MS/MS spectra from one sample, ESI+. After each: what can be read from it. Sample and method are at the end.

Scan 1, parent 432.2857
strong (>30%): 126.128 [C8H16N+] 140.143 [C9H18N+] 239.212 [C14H27N2O+] 306.217 [C17H28N3O2+]
medium (5-30%): 70.066 [C4H8N+] 72.081 [C4H10N+] 165.139 [C10H17N2+] 209.165 [C12H21N2O+] 216.912 267.207 [C15H27N2O2+] 276.207 [C16H26N3O+] 303.315 319.201
weak (<5%): 69.070 84.081 193.133 276.174 303.349
Annotation: The ion is C24H38N3O4+. RT = 3.3 min.
Possible structures for C24H37N3O4 [M+H]+ (probability): CC(C)CC1NC(C(C)C)N(C(C(=O)NC(Cc2ccccc2)C(=O)O)C(C)C)C1=O (in silico): 0.11; not listed: 0.89

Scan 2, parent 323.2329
strong (>30%): 249.160 [C14H21N2O2+ (C4H10O lost)] 323.233 [precursor]
medium (5-30%): 179.131 194.105 203.154 [C13H19N2+] 221.129 [C12H17N2O2+] 221.164 [C13H21N2O+] 267.170 [C14H23N2O3+ (C4H8 lost)]
weak (<5%): 136.076 147.092 149.107 [C9H13N2+] 192.138 193.097 205.170 216.852 216.878 238.143
Annotation: Ion formula probably C18H31N2O3+. RT = 3.3 min

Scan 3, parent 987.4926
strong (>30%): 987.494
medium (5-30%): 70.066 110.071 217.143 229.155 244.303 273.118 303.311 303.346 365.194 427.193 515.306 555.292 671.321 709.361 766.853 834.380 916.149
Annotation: Unassigned. RT = 3.3 min

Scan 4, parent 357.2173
strong (>30%): 283.144 [C17H19N2O2+ (C4H10O lost)] 357.217 [precursor]
medium (5-30%): 91.055 [C7H7+] 122.060 [C7H8NO+] 135.092 [C8H11N2+] 136.076 [C8H10NO+] 179.131 [C11H17NO+•] 216.856 237.138 239.154 [C16H19N2+] 255.149 [C16H19N2O+] 301.155 [C17H21N2O3+ (C4H8 lost)]
weak (<5%): 70.066 165.102 212.107 226.122 284.153 303.340
Annotation: Likely formula C21H28N2O3 ([M+H]+, ion C21H29N2O3+). RT = 3.4 min

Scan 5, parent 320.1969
strong (>30%): 191.118 [C11H15N2O+] 302.186 [C17H24N3O2+ (H2O lost)] 320.197 [precursor]
medium (5-30%): 69.071 [C5H9+] 97.065 [C6H9O+] 121.040 [C6H5N2O+] 149.108 [C9H13N2+] 209.165 [C12H21N2O+] 217.963 246.124 [C13H16N3O2+ (C4H10O lost)] 246.196 [C15H24N3+ (C2H2O3 lost)] 264.134 274.124 274.190
weak (<5%): 206.129 [C11H16N3O+] 207.113 [C11H15N2O2+] 260.139 [C14H18N3O2+ (C3H8O lost)] 274.156 [C15H20N3O2+ (C2H6O lost)]
Annotation: The ion is C17H26N3O3+. RT = 3.4 min

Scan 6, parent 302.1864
strong (>30%): 97.065 [C6H9O+] 191.118 [C11H15N2O+] 274.191 302.186 [precursor]
medium (5-30%): 69.070 [C5H9+] 95.061 [C5H7N2+] 121.040 [C6H5N2O+] 149.108 [C9H13N2+] 161.107 [C10H13N2+] 163.123 [C10H15N2+] 206.129 [C11H16N3O+ (C6H8O lost)] 218.128 219.045 219.071 234.124 [C12H16N3O2+ (C5H8 lost)] 246.124 [C13H16N3O2+ (C4H8 lost)] 246.197 [C15H24N3+ (C2O2 lost)] 274.155 [C15H20N3O2+ (C2H4 lost)]
Annotation: The ion is C17H24N3O2+. Another ion of the same compound would help confirm this. RT = 3.4 min

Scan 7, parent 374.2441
strong (>30%): 57.071 [C4H9+] 374.245 [precursor]
medium (5-30%): 70.066 [C4H8N+] 219.072 290.186 291.169 300.171 [C17H22N3O2+ (C4H10O lost)]
weak (<5%): 63.041 207.114 [C11H15N2O2+]
Annotation: The ion is C21H32N3O3+. Another ion of the same compound would help confirm this. RT = 3.4 min

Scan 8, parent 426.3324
strong (>30%): 154.159 [C10H20N+] 168.175 [C11H22N+] 267.243 [C16H31N2O+]
medium (5-30%): 61.938 70.905 83.934 219.042 219.067 238.916 303.320
Annotation: The ion is C23H44N3O4+. RT = 4.1 min

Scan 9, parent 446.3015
strong (>30%): 140.143 [C9H18N+]
medium (5-30%): 72.082 [C4H10N+] 174.128 [C12H16N+] 217.883 253.227 [C15H29N2O+] 287.212 [C18H27N2O+]
weak (<5%): 69.071 219.059 333.218
Annotation: The ion is C25H40N3O4+. RT = 4.1 min

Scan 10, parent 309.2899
strong (>30%): 126.092 [C7H12NO+]
medium (5-30%): 98.061 [C5H8NO+] 309.290 [precursor]
weak (<5%): 124.076 [C7H10NO+] 198.223 219.046 219.070 224.238
Annotation: Ion formula probably C19H37N2O+. RT = 4.2 min

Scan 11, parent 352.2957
strong (>30%): 194.190 [C13H24N+] 307.274
medium (5-30%): 69.070 [C5H9+] 352.296 [precursor]
weak (<5%): 111.117 [C8H15+] 138.128 [C9H16N+] 219.058
Annotation: The ion is C20H38N3O2+. RT = 4.2 min

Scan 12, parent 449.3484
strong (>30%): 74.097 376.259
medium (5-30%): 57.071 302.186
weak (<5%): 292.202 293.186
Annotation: No annotation. RT = 4.2 min

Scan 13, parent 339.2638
strong (>30%): 194.190 [C13H24N+] 339.264 [precursor]
medium (5-30%): 69.071 [C5H9+] 126.128 [C8H16N+] 138.128 [C9H16N+] 293.259 [C18H33N2O+ (CH2O2 lost)]
weak (<5%): 83.086 [C6H11+] 84.081 [C5H10N+] 96.081 [C6H10N+] 111.117 136.112
Annotation: The ion is C19H35N2O3+. RT = 4.3 min

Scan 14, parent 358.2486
strong (>30%): 275.175 [C16H23N2O2+ (C5H9N lost)] 302.186 [C17H24N3O2+ (C4H8 lost)]
medium (5-30%): 57.071 [C4H9+] 218.200 218.839 260.152 343.226 358.248 [precursor]
weak (<5%): 108.045 [C6H6NO+] 218.128 218.179 218.220 257.165 [C16H21N2O+]
Annotation: Likely formula C21H31N3O2 ([M+H]+, ion C21H32N3O2+). RT = 4.4 min

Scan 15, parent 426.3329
strong (>30%): 140.143 [C9H18N+] 154.159 [C10H20N+] 168.175 [C11H22N+] 267.243 [C16H31N2O+]
medium (5-30%): 69.071 [C5H9+] 86.097 [C5H12N+] 98.097 [C6H12N+] 100.112 [C6H14N+] 211.182 [C12H23N2O+] 219.056 253.228 [C15H29N2O+] 281.259 [C17H33N2O+] 313.249 [C17H33N2O3+]
weak (<5%): 110.125 112.942 183.058
Annotation: The ion is C23H44N3O4+. RT = 4.5 min

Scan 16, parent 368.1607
strong (>30%): 227.082 [C13H11N2O2+] 255.076 [C14H11N2O3+]
medium (5-30%): 181.076 [C12H9N2+] 219.065 [C12H11O4+] 322.154
weak (<5%): 310.110 368.158 [precursor]
Annotation: Likely formula C20H21N3O4 ([M+H]+, ion C20H22N3O4+). RT = 4.5 min.
Possible structures for C20H21N3O4 [M+H]+ (probability): CC(=O)c1nc(C(=O)NC(CC(C)C)C(=O)O)cc2c1[nH]c1ccccc12 (in silico): 0.09; CCC(C)C(NC(=O)c1cc2c([nH]c3ccccc32)c(C(C)=O)n1)C(=O)O (in silico): 0.03; not listed: 0.88

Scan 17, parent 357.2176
strong (>30%): 144.081 [C10H10N+] 212.143 [C15H18N+]
medium (5-30%): 69.070 [C5H9+] 156.080 [C11H10N+] 198.127 [C14H16N+] 311.212 [C20H27N2O+ (CH2O2 lost)] 357.216 [precursor]
weak (<5%): 170.096 219.053
Annotation: Likely formula C21H28N2O3 ([M+H]+, ion C21H29N2O3+). RT = 4.8 min

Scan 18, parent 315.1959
strong (>30%): 187.112 [C13H15O+] 315.195 [precursor]
medium (5-30%): 147.081 [C10H11O+] 171.080 [C12H11O+] 199.111 [C14H15O+] 213.127 [C15H17O+] 219.062 227.142 269.189
weak (<5%): 131.086 [C10H11+] 145.065 [C10H9O+] 209.133 [C16H17+]
Annotation: [M+H]+, C20H26O3, CC(C)c1ccc2c(c1)C(=O)CC1C(C)(C(=O)O)CCCC21C, 1,4a-dimethyl-9-oxo-7-propan-2-yl-3,4,10,10a-tetrahydro-2H-phenanthrene-1-carboxylic acid [level 2]. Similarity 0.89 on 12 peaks. RT = 4.9 min

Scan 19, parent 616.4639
strong (>30%): 89.060 [C4H9O2+] 133.086 [C6H13O3+]
medium (5-30%): 57.070 [C4H9+] 71.086 [C5H11+] 73.066 [C4H9O+] 85.102 [C6H13+] 87.045 [C4H7O2+] 117.091 [C6H13O2+] 177.111 217.833 217.858 303.329
weak (<5%): 75.041 169.914 209.900 216.945
Annotation: Likely formula C30H62O11 ([M+NH4]+, ion C30H66NO11+). RT = 5.0 min.
Possible structures for C30H62O11 [M+NH4]+ (probability): CCCCCCCCCCOCCOCCOCCOCCOCCOCCOCCOCCOCCOCCO: 0.46; not listed: 0.54

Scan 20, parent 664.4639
strong (>30%): 57.071 [C4H9+] 89.060 [C4H9O2+] 133.086 [C6H13O3+]
medium (5-30%): 74.097 87.045 [C4H7O2+] 121.065 [C8H9O+] 131.070 [C6H11O3+] 147.080 [C10H11O+] 165.091 [C10H13O2+] 177.112 [C8H17O4+] 217.157 233.190 [C16H25O+] 277.216 [C18H29O2+]
weak (<5%): 149.096 [C10H13O+] 191.108 209.117 [C12H17O3+] 303.336 396.874
Annotation: Likely formula C34H62O11 ([M+NH4]+, ion C34H66NO11+). RT = 5.0 min.
Possible structures for C34H62O11 [M+NH4]+ (probability): Oxtoxynol-10, CC(C)(C)CC(C)(C)c1ccc(OCCOCCOCCOCCOCCOCCOCCOCCOCCOCCO)cc1: 0.48; CCCCCCCCc1ccc(OCCOCCOCCOCCOCCOCCOCCOCCOCCOCCO)cc1: 0.10; not listed: 0.42

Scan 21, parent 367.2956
strong (>30%): 222.222 [C15H28N+] 367.295 [precursor]
medium (5-30%): 69.070 [C5H9+] 83.086 [C6H11+] 96.082 [C6H10N+] 97.102 [C7H13+] 154.159 [C10H20N+] 166.159 [C11H20N+] 216.880 216.900 216.922 218.754 303.331 321.291 [C20H37N2O+ (CH2O2 lost)]
weak (<5%): 71.086 [C5H11+] 84.081 [C5H10N+] 208.206 [C14H26N+] 216.950
Annotation: The ion is C21H39N2O3+. RT = 5.0 min

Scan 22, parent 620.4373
strong (>30%): 57.071 [C4H9+] 89.060 [C4H9O2+] 133.086 [C6H13O3+]
medium (5-30%): 87.045 [C4H7O2+] 121.065 [C8H9O+] 147.081 [C10H11O+] 165.091 [C10H13O2+] 177.112 [C8H17O4+] 217.082 233.190 [C16H25O+] 277.216 [C18H29O2+]
weak (<5%): 74.097 93.070 149.096 [C10H13O+] 163.112 209.118 303.314 321.243
Annotation: Likely formula C32H58O10 ([M+NH4]+, ion C32H62NO10+). RT = 5.1 min.
Possible structures for C32H58O10 [M+NH4]+ (probability): Igepal CA, CC(C)(C)CC(C)(C)c1ccc(OCCOCCOCCOCCOCCOCCOCCOCCOCCO)cc1: 0.48; CCCCCCCCc1ccc(OCCOCCOCCOCCOCCOCCOCCOCCOCCO)cc1: 0.10; not listed: 0.42

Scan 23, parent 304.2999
strong (>30%): 80.050 [C5H6N+] 304.300 [precursor]
medium (5-30%): 57.071 [C4H9+] 58.066 [C3H8N+] 91.055 [C7H7+] 212.237 [C14H30N+ (C7H8 lost)]
weak (<5%): 71.086 [C5H11+] 217.875 217.895 217.915
Annotation: The ion is C21H38N+. RT = 5.1 min

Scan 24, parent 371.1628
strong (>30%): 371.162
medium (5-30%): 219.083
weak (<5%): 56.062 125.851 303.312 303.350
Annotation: No annotation. RT = 5.1 min

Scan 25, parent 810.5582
strong (>30%): 71.086 [C5H11+] 89.060 [C4H9O2+] 133.086 [C6H13O3+]
medium (5-30%): 57.070 [C4H9+] 85.102 [C6H13+] 87.044 [C4H7O2+] 121.065 [C8H9O+] 131.070 [C6H11O3+] 147.081 [C10H11O+] 149.095 219.061 247.206 [C17H27O+] 291.232 [C19H31O2+] 331.390 744.515
weak (<5%): 84.050 93.071 [C7H9+] 135.067
Annotation: Likely formula C41H76O14 ([M+NH4]+, ion C41H80NO14+). RT = 5.1 min.
Possible structures for C41H76O14 [M+NH4]+ (probability): CCCCCCCCCc1ccc(OCCOCCOCCOCCOCCOCCOCCOCCOCCOCCOCCOCCOCCO)cc1: 0.46; CCCCCCC(C)(C)c1ccc(OCCOCCOCCOCCOCCOCCOCCOCCOCCOCCOCCOCCOCCO)cc1: 0.07; CCC(C)CCC(CC)c1ccc(OCCOCCOCCOCCOCCOCCOCCOCCOCCOCCOCCOCCOCCO)cc1: 0.05; CCCCCC(C)(CC)c1ccc(OCCOCCOCCOCCOCCOCCOCCOCCOCCOCCOCCOCCOCCO)cc1: 0.04; not listed: 0.38

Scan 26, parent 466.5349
strong (>30%): 466.535 [precursor]
medium (5-30%): 57.070 [C4H9+] 71.086 [C5H11+] 74.097 [C4H12N+]
weak (<5%): 72.047 85.102 [C6H13+] 110.917 129.149 147.165 194.190 242.284 283.094 303.325
Annotation: The ion is C32H68N+. RT = 5.2 min

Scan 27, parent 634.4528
strong (>30%): 71.086 [C5H11+ (piece *CCCCC)] 89.060 [C4H9O2+ (piece *CCOCCO)] 133.086 [C6H13O3+ (piece *CCOCCOCCO)]
medium (5-30%): 57.071 [C4H9+ (piece *CCCC)] 85.102 [C6H13+ (piece *CCCCCC)] 87.045 [C4H7O2+] 121.065 [C8H9O+] 147.081 [C10H11O+] 165.091 [C10H13O2+] 177.112 [C8H17O4+ (piece *CCOCCOCCOCCO)] 247.205 [C17H27O+ (piece *CCOc1ccc(CCCCCCCCC)cc1)] 291.231
weak (<5%): 93.071 [C7H9+] 107.070 [C4H11O3+ (piece *OCCOCCO)] 135.081 [C9H11O+] 163.111 [C11H15O+] 303.313 303.345
Annotation: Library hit: Nonoxynol-9; C33H60O10; [M+NH4]+; CCCCCCCCCc1ccc(OCCOCCOCCOCCOCCOCCOCCOCCOCCO)cc1. RT = 5.2 min

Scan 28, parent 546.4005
strong (>30%): 71.086 [C5H11+] 89.060 121.065 [C8H9O+] 133.086
medium (5-30%): 57.068 57.070 [C4H9+] 85.102 [C6H13+] 87.045 [C4H7O2+] 147.081 [C10H11O+] 149.097 [C10H13O+] 165.091 [C10H13O2+] 177.112 209.117 [C12H17O3+] 247.206 [C17H27O+] 291.232 [C19H31O2+] 303.334
weak (<5%): 69.070 [C5H9+] 212.126
Annotation: Likely formula C29H52O8 ([M+NH4]+, ion C29H56NO8+). Class: Phenol ethers. RT = 5.2 min.
Possible structures for C29H52O8 [M+NH4]+ (probability): CCCCCCCCCc1ccc(OCCOCCOCCOCCOCCOCCOCCO)cc1: 0.49; CCCCCCC(C)(C)c1ccc(OCCOCCOCCOCCOCCOCCOCCO)cc1: 0.06; CCC(C)CCC(CC)c1ccc(OCCOCCOCCOCCOCCOCCOCCO)cc1: 0.05; CC(C)CCCCCCc1ccc(OCCOCCOCCOCCOCCOCCOCCO)cc1: 0.03; not listed: 0.37

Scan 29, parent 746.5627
strong (>30%): 57.071 [C4H9+] 71.086 [C5H11+] 89.060 [C4H9O2+] 133.086 [C6H13O3+]
medium (5-30%): 73.065 [C4H9O+] 74.097 85.102 [C6H13+] 87.044 [C4H7O2+] 117.091 [C6H13O2+] 177.112 [C8H17O4+] 216.954 216.981 303.344
weak (<5%): 97.102 [C7H13+] 113.133 [C8H17+] 156.162 303.311 556.720
Annotation: Likely formula C37H76O13 ([M+NH4]+, ion C37H80NO13+). Class: Organooxygen compounds. RT = 5.2 min.
Possible structures for C37H76O13 [M+NH4]+ (probability): CCCCCCCCCCCCCOCCOCCOCCOCCOCCOCCOCCOCCOCCOCCOCCOCCO: 0.30; CC(C)CCCCCCCCCCOCCOCCOCCOCCOCCOCCOCCOCCOCCOCCOCCOCCO: 0.06; not listed: 0.64

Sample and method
Organism: Staphylococcus
MS platform: Q Exactive HF
Preparation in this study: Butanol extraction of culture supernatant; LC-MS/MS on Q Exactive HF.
Medium: TSB
Dataset: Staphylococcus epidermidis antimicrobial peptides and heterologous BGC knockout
